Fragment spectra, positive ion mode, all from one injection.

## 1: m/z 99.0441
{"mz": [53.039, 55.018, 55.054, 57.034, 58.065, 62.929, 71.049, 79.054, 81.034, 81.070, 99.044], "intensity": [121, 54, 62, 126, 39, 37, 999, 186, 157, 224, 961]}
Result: Composition C5H7O2+; not identified further. RT 4.5 min.
Fragment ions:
  99.044 C5H7O2+ (precursor)
  81.034 C5H5O+ (loss of H2O)
  71.049 C4H7O+ (loss of CO)
  57.034 C3H5O+ (loss of C2H2O)
  55.054 C4H7+ (loss of CO2)
  55.018 C3H3O+ (loss of C2H4O)
  53.039 C4H5+ (loss of CH2O2)

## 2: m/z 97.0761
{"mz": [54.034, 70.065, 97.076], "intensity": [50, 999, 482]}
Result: Ion C5H9N2+, likely [M+H]+ of C5H8N2; structure open. RT 5.1 min.
Ranked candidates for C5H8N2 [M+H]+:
  pyrrolidine-2-carbonitrile, N#CC1CCCN1 (30%)
  none of these (70%)
Fragment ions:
  97.076 C5H9N2+ (precursor)
  70.065 C4H8N+ (loss of HCN)
  54.034 C3H4N+ (loss of C2H5N)

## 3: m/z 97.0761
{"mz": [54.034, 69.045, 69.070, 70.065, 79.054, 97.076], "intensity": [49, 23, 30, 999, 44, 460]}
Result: Ion C5H9N2+, likely [M+H]+ of C5H8N2; structure open. RT 5.5 min.
Ranked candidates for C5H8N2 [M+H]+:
  pyrrolidine-2-carbonitrile, N#CC1CCCN1 (30%)
  none of these (70%)
Fragment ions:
  97.076 C5H9N2+ (precursor)
  70.065 C4H8N+ (loss of HCN)
  54.034 C3H4N+ (loss of C2H5N)

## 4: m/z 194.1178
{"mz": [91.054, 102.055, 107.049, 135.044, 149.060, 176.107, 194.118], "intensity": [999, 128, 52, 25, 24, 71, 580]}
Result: Composition C11H16NO2+; not identified further. RT 7.0 min.
Fragment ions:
  194.118 C11H16NO2+ (precursor)
  176.107 C11H14NO+ (loss of H2O)
  107.049 C7H7O+ (loss of C4H9NO)
  102.055 C4H8NO2+ (loss of C7H8)
  91.054 C7H7+ (loss of C4H9NO2)

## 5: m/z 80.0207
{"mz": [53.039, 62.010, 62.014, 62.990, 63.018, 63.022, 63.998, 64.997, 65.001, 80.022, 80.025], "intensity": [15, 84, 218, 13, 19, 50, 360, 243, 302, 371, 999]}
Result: Unknown. RT 7.9 min.

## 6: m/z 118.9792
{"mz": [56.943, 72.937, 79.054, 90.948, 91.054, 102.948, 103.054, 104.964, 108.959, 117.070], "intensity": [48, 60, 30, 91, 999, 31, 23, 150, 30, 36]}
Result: Not annotated. RT 8.1 min.

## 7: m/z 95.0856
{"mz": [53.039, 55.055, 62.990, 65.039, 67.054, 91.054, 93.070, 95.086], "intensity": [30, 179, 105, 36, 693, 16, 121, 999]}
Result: Composition C7H11+; not identified further. RT 8.4 min.
Fragment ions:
  95.086 C7H11+ (precursor)
  67.054 C5H7+ (loss of C2H4)
  65.039 C5H5+ (loss of C2H6)
  55.055 C4H7+ (loss of C3H4)
  53.039 C4H5+ (loss of C3H6)

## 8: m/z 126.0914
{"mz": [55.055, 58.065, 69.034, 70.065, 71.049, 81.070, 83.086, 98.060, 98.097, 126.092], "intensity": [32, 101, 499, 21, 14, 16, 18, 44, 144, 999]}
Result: Composition C7H12NO+; not identified further. RT 9.6 min.
Fragment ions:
  126.092 C7H12NO+ (precursor)
  98.097 C6H12N+ (loss of CO)
  98.060 C5H8NO+ (loss of C2H4)
  70.065 C4H8N+ (loss of C3H4O)
  69.034 C4H5O+ (loss of C3H7N)
  58.065 C3H8N+ (loss of C4H4O)
  55.055 C4H7+ (loss of C3H5NO)

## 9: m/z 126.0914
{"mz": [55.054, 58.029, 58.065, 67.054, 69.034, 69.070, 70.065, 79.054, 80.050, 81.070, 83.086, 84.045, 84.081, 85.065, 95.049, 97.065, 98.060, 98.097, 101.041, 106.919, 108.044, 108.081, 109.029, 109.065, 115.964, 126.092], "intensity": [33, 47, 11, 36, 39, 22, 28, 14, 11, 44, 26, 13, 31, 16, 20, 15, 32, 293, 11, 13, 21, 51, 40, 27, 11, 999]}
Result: Composition C7H12NO+; not identified further. RT 10.0 min.
Fragment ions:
  126.092 C7H12NO+ (precursor)
  109.065 C7H9O+ (loss of NH3)
  108.081 C7H10N+ (loss of H2O)
  98.097 C6H12N+ (loss of CO)
  98.060 C5H8NO+ (loss of C2H4)
  97.065 C6H9O+ (loss of CH3N)
  95.049 C6H7O+ (loss of CH5N)
  85.065 C5H9O+ (loss of C2H3N)
  84.081 C5H10N+ (loss of C2H2O)
  84.045 C4H6NO+ (loss of C3H6)
  83.086 C6H11+ (loss of HNCO)
  81.070 C6H9+ (loss of CH3NO)
  79.054 C6H7+ (loss of CH5NO)
  70.065 C4H8N+ (loss of C3H4O)
  69.070 C5H9+ (loss of C2H3NO)
  69.034 C4H5O+ (loss of C3H7N)
  67.054 C5H7+ (loss of C2H5NO)
  58.029 C2H4NO+ (loss of C5H8)
  55.054 C4H7+ (loss of C3H5NO)

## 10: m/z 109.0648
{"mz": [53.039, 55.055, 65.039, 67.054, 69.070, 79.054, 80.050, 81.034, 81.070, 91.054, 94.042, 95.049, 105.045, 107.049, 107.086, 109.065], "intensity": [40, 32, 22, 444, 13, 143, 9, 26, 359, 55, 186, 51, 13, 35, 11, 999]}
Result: Composition C7H9O+; not identified further. RT 10.2 min.
Fragment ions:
  109.065 C7H9O+ (precursor)
  95.049 C6H7O+ (loss of CH2)
  94.042 C6H6O+•
  91.054 C7H7+ (loss of H2O)
  81.070 C6H9+ (loss of CO)
  81.034 C5H5O+ (loss of C2H4)
  79.054 C6H7+ (loss of CH2O)
  67.054 C5H7+ (loss of C2H2O)
  65.039 C5H5+ (loss of C2H4O)
  55.055 C4H7+ (loss of C3H2O)
  53.039 C4H5+ (loss of C3H4O)

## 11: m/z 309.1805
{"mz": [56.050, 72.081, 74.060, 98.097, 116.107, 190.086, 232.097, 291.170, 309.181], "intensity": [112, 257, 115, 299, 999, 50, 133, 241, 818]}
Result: Neutral formula C16H24N2O4 ([M+H]+); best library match Diacetolol, SMILES c1(NC(C)=O)ccc(OCC(O)CNC(C)C)c(C(C)=O)c1. RT 10.3 min.
Fragment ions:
  309.181 C16H25N2O4+ (precursor)
  291.170 C16H23N2O3+ (loss of H2O)
  232.097 C13H14NO3+ (loss of C3H11NO)
  190.086 C11H12NO2+ (loss of C5H13NO2)
  116.107 C6H14NO+ (*CC(O)CNC(C)C)
  98.097 C6H12N+
  74.060 C3H8NO+
  72.081 C4H10N+ (*CNC(C)C)
  56.050 C3H6N+

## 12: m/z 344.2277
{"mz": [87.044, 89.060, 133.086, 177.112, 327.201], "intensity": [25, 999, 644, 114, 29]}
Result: heptaethylene glycol, OCCOCCOCCOCCOCCOCCOCCO or a close isomer (C14H30O8, [M+NH4]+). Likely class: Organooxygen compounds. RT 10.4 min.
Ranked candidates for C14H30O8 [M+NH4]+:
  heptaethylene glycol, OCCOCCOCCOCCOCCOCCOCCO (48%)
  none of these (52%)
Fragment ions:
  177.112 C8H17O4+ (loss of C6H17NO4)
  133.086 C6H13O3+
  89.060 C4H9O2+

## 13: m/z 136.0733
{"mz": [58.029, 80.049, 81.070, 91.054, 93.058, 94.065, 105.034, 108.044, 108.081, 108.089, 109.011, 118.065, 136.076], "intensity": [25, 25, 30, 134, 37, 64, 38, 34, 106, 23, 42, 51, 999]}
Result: Composition C8H10NO+; not identified further. RT 10.5 min.
Fragment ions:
  136.076 C8H10NO+ (precursor)
  118.065 C8H8N+ (loss of H2O)
  108.081 C7H10N+ (loss of CO)
  108.044 C6H6NO+ (loss of C2H4)
  105.034 C7H5O+ (loss of CH5N)
  94.065 C6H8N+ (loss of C2H2O)
  91.054 C7H7+ (loss of CH3NO)
  81.070 C6H9+ (loss of C2HNO)
  80.049 C5H6N+ (loss of C3H4O)
  58.029 C2H4NO+ (loss of C6H6)

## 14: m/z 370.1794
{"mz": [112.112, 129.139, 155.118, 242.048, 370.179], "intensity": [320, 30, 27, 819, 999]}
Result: Best structure, with high confidence: Amisulpride, CCN1CCCC1CNC(=O)c1cc(S(=O)(=O)CC)c(N)cc1OC (C17H27N3O4S, [M+H]+). Likely class: Benzene and substituted derivatives. RT 10.6 min.
Ranked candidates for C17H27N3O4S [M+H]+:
  Amisulpride, CCN1CCCC1CNC(=O)c1cc(S(=O)(=O)CC)c(N)cc1OC (97%)
  none of these (3%)
Fragment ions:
  370.179 C17H28N3O4S+ (precursor)
  242.048 C10H12NO4S+ (*C(=O)c1cc(S(=O)(=O)CC)c(N)cc1OC)
  112.112 C7H14N+ (*CC1CCCN1CC)

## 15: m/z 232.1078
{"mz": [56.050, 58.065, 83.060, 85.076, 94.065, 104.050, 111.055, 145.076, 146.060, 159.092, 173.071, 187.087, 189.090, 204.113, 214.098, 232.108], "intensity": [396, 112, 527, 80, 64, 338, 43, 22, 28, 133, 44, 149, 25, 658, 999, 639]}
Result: [M+H]+, C12H13N3O2, Cc1c(NC=O)c(=O)n(-c2ccccc2)n1C, 4-Formylaminoantipyrine [level 2] A positional isomer or stereoisomer could give the same spectrum. Class: Azoles. RT 10.7 min.
Fragment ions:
  232.108 C12H14N3O2+ (precursor)
  214.098 C12H12N3O+ (loss of H2O)
  204.113 C11H14N3O+ (loss of CO)
  187.087 C11H11N2O+ (loss of CH3NO)
  173.071 C10H9N2O+ (loss of C2H5NO)
  159.092 C10H11N2+ (loss of C2H3NO2)
  146.060 C9H8NO+ (loss of C3H6N2O)
  145.076 C9H9N2+ (loss of C3H5NO2)
  111.055 C5H7N2O+ (loss of C7H7NO)
  104.050 C7H6N+ (loss of C5H8N2O2)
  94.065 C6H8N+ (loss of C6H6N2O2)
  85.076 C4H9N2+ (loss of C8H5NO2)
  83.060 C4H7N2+ (loss of C8H7NO2)
  58.065 C3H8N+ (loss of C9H6N2O2)
  56.050 C3H6N+ (loss of C9H8N2O2)

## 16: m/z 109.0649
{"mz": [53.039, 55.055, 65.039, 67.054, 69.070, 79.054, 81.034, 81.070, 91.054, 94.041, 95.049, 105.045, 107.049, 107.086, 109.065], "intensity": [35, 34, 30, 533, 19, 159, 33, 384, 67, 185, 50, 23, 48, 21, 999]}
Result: Composition C7H9O+; not identified further. RT 10.8 min.
Fragment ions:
  109.065 C7H9O+ (precursor)
  95.049 C6H7O+ (loss of CH2)
  94.041 C6H6O+•
  91.054 C7H7+ (loss of H2O)
  81.070 C6H9+ (loss of CO)
  81.034 C5H5O+ (loss of C2H4)
  79.054 C6H7+ (loss of CH2O)
  67.054 C5H7+ (loss of C2H2O)
  65.039 C5H5+ (loss of C2H4O)
  55.055 C4H7+ (loss of C3H2O)
  53.039 C4H5+ (loss of C3H4O)

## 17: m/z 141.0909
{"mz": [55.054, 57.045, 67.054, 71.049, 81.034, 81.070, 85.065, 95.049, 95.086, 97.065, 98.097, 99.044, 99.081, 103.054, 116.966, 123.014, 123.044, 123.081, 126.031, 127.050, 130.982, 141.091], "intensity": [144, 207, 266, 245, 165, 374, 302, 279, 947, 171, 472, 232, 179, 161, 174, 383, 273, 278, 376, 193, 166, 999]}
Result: Composition C8H13O2+; not identified further. RT 10.8 min.
Ranked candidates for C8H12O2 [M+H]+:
  5-(2-methylpropyl)-3H-furan-2-one, CC(C)CC1=CCC(=O)O1 (13%)
  4-ethenyl-4-methyloxan-2-one, C=CC1(C)CCOC(=O)C1 (9%)
  4-butyl-2H-furan-5-one, CCCCC1=CCOC1=O (6%)
  7,7-dimethyl-2-oxabicyclo[3.2.0]heptan-6-one, CC1(C)C(=O)C2CCOC21 (5%)
  none of these (67%)
Fragment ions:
  141.091 C8H13O2+ (precursor)
  123.081 C8H11O+ (loss of H2O)
  99.081 C6H11O+ (loss of C2H2O)
  99.044 C5H7O2+ (loss of C3H6)
  97.065 C6H9O+ (loss of C2H4O)
  95.086 C7H11+ (loss of CH2O2)
  95.049 C6H7O+ (loss of C2H6O)
  85.065 C5H9O+ (loss of C3H4O)
  81.070 C6H9+ (loss of C2H4O2)
  81.034 C5H5O+ (loss of C3H8O)
  71.049 C4H7O+ (loss of C4H6O)
  67.054 C5H7+ (loss of C3H6O2)
  55.054 C4H7+ (loss of C4H6O2)

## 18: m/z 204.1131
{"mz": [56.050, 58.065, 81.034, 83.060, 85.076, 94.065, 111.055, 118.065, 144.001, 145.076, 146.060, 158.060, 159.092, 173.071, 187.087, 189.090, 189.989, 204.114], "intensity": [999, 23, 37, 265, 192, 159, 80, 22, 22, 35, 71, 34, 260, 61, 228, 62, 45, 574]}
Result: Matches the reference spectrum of 4-Aminoantipyrine. Formula C11H13N3O, ion [M+H]+, structure Cc1c(N)c(=O)n(-c2ccccc2)n1C. (Azoles). RT 10.8 min.
Fragment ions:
  204.114 C11H14N3O+ (precursor)
  187.087 C11H11N2O+ (loss of NH3)
  173.071 C10H9N2O+ (loss of CH5N)
  159.092 C10H11N2+ (loss of CH3NO)
  158.060 C10H8NO+ (loss of CH6N2)
  146.060 C9H8NO+ (loss of C2H6N2)
  145.076 C9H9N2+ (loss of C2H5NO)
  118.065 C8H8N+ (loss of C3H6N2O)
  111.055 C5H7N2O+ (loss of C6H7N)
  94.065 C6H8N+ (loss of C5H6N2O)
  85.076 C4H9N2+ (loss of C7H5NO)
  83.060 C4H7N2+ (loss of C7H7NO)
  58.065 C3H8N+ (loss of C8H6N2O)
  56.050 C3H6N+ (loss of C8H8N2O)

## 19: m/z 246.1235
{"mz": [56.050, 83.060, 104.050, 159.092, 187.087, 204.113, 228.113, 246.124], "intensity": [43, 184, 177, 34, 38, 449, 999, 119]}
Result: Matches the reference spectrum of 4-Acetamidoantipyrine. Formula C13H15N3O2, ion [M+H]+, structure CC(=O)Nc1c(C)n(C)n(-c2ccccc2)c1=O. (Organoheterocyclic compounds > Azoles). RT 10.8 min.
Fragment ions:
  246.124 C13H16N3O2+ (precursor)
  228.113 C13H14N3O+ (loss of H2O)
  204.113 C11H14N3O+ (loss of C2H2O)
  187.087 C11H11N2O+ (*c1c(C)n(C)n(-c2ccccc2)c1=O)
  159.092 C10H11N2+ (loss of C3H5NO2)
  104.050 C7H6N+ (loss of C6H10N2O2)
  83.060 C4H7N2+ (loss of C9H9NO2)
  56.050 C3H6N+ (loss of C10H10N2O2)

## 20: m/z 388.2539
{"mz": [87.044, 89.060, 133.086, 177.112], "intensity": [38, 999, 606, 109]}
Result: Octaethylene glycol, OCCOCCOCCOCCOCCOCCOCCOCCO or a close isomer (C16H34O9, [M+NH4]+). Likely class: Organooxygen compounds. RT 10.9 min.
Ranked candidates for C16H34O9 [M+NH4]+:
  Octaethylene glycol, OCCOCCOCCOCCOCCOCCOCCOCCO (46%)
  none of these (54%)
Fragment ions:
  177.112 C8H17O4+
  133.086 C6H13O3+
  89.060 C4H9O2+

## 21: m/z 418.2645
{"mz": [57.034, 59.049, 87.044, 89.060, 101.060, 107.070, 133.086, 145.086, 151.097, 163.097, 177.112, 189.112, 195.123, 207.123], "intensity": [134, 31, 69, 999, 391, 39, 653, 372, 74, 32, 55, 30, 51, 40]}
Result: Ion C17H40NO10+, likely [M+NH4]+ of C17H36O10; structure open. Likely class: Glycerolipids. RT 11.2 min.
Ranked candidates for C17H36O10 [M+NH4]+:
  OCCOCCOCCOCCOCCOCC(O)COCCOCCO (in silico) (8%)
  OCCOCCOCCOCCOCC(O)COCCOCCOCCO (in silico) (7%)
  none of these (85%)
Fragment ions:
  195.123 C8H19O5+
  177.112 C8H17O4+
  151.097 C6H15O4+
  145.086 C7H13O3+
  133.086 C6H13O3+
  101.060 C5H9O2+
  89.060 C4H9O2+
  87.044 C4H7O2+
  57.034 C3H5O+

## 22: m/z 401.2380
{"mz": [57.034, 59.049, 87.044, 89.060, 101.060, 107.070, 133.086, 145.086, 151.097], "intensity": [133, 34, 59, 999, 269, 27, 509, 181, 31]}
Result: Ion C17H37O10+, likely [M+H]+ of C17H36O10; structure open. RT 11.2 min.
Ranked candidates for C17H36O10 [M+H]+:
  OCCOCCOCCOCCOCC(O)COCCOCCOCCO (in silico) (8%)
  OCCOCCOCCOCCOCC(CO)OCCOCCOCCO (in silico) (3%)
  none of these (89%)
Fragment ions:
  145.086 C7H13O3+
  133.086 C6H13O3+
  101.060 C5H9O2+
  89.060 C4H9O2+
  87.044 C4H7O2+
  57.034 C3H5O+

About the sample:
MS platform: Q Exactive HF
Method: LC-HRMS Q Exactive HF, positive mode
Material: river surface water
Extract: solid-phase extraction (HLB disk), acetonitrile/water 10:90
Setting: river, Luxembourg monitoring
Title: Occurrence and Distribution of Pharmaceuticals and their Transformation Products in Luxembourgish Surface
